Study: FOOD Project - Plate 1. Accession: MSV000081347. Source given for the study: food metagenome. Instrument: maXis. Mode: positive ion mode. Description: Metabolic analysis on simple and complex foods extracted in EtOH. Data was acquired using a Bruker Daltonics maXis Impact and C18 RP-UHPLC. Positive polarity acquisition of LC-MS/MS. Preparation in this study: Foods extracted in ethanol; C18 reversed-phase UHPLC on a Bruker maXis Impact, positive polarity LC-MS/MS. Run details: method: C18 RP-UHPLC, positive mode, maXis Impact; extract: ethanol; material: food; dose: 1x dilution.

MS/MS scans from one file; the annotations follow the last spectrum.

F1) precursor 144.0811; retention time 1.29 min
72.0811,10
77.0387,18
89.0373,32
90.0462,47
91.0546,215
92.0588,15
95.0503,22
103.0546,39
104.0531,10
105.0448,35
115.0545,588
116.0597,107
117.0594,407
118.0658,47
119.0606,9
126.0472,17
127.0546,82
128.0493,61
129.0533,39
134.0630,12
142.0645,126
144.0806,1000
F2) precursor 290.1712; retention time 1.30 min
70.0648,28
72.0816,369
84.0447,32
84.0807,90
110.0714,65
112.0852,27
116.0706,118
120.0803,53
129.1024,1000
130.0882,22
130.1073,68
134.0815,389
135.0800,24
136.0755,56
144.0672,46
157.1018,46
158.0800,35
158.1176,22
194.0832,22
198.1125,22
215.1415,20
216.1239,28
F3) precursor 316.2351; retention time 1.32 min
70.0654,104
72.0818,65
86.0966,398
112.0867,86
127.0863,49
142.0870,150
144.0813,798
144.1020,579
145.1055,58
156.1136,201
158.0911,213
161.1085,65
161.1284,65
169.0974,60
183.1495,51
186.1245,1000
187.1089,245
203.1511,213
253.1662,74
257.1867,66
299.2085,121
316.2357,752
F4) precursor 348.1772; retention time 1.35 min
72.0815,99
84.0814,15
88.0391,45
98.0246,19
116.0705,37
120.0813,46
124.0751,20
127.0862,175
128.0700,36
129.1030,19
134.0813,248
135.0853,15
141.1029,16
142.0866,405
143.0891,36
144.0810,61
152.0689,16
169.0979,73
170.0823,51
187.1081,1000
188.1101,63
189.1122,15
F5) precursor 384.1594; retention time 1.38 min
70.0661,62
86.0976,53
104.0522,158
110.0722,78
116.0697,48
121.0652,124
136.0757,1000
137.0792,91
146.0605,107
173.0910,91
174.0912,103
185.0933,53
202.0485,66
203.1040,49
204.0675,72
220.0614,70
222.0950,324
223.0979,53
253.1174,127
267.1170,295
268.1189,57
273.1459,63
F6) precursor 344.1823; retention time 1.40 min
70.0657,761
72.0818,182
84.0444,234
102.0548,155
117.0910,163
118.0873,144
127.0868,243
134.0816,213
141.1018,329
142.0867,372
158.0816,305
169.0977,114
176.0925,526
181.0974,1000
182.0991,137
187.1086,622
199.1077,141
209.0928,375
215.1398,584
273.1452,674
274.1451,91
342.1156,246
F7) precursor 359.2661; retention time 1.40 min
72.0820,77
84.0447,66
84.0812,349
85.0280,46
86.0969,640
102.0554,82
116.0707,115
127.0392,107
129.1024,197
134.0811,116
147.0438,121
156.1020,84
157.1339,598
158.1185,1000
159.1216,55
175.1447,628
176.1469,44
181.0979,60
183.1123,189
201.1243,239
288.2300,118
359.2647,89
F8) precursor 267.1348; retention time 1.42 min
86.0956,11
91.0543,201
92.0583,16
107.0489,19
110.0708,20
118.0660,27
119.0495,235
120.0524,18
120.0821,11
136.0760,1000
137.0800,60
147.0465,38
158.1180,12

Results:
F1 (144.0811): The ion is C10H10N+.
F2 (290.1712): C12H24N3O5+; most likely C12H23N3O5 as [M+H]+. No structure assigned.
F3 (316.2351): C14H30N5O3+; most likely C14H29N5O3 as [M+H]+. No structure assigned. Likely class: Carboxylic acids and derivatives. (p = 0.94)
F4 (348.1772): Fragment formulas: 187.1081 C8H15N2O3+, 142.0866 C7H12NO2+, 134.0813 C5H12NO3+, 127.0862 C6H11N2O+. C14H26N3O7+; most likely C14H25N3O7 as [M+H]+. No structure assigned. (p = 0.99)
F5 (384.1594): C17H26N3O5S+; most likely C17H25N3O5S as [M+H]+. No structure assigned.
Chance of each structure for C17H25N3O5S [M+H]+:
  Met-Tyr-Ala, CSCCC(N)C(=O)NC(Cc1ccc(O)cc1)C(=O)NC(C)C(=O)O 0.10
  something else 0.90
F6 (344.1823): Fragment formulas: 273.1452 C12H21N2O5+, 215.1398 C10H19N2O3+, 187.1086 C8H15N2O3+, 181.0974 C9H13N2O2+, 176.0925 C7H14NO4+, 70.0657 C4H8N+. C15H26N3O6+; most likely C15H25N3O6 as [M+H]+. No structure assigned. (p = 0.98).
Chance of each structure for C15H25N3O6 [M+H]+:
  Glu-Pro-Val, CC(C)C(NC(=O)C1CCCN1C(=O)C(N)CCC(=O)O)C(=O)O 0.15
  something else 0.85
F7 (359.2661): C17H35N4O4+; most likely C17H34N4O4 as [M+H]+. No structure assigned.
F8 (267.1348): C13H19N2O4+; most likely C13H18N2O4 as [M+H]+. No structure assigned. Likely class: Carboxylic acids and derivatives.
Chance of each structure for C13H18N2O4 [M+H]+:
  CCOC(=O)CNC(=O)C(N)Cc1ccc(O)cc1 0.17
  something else 0.83
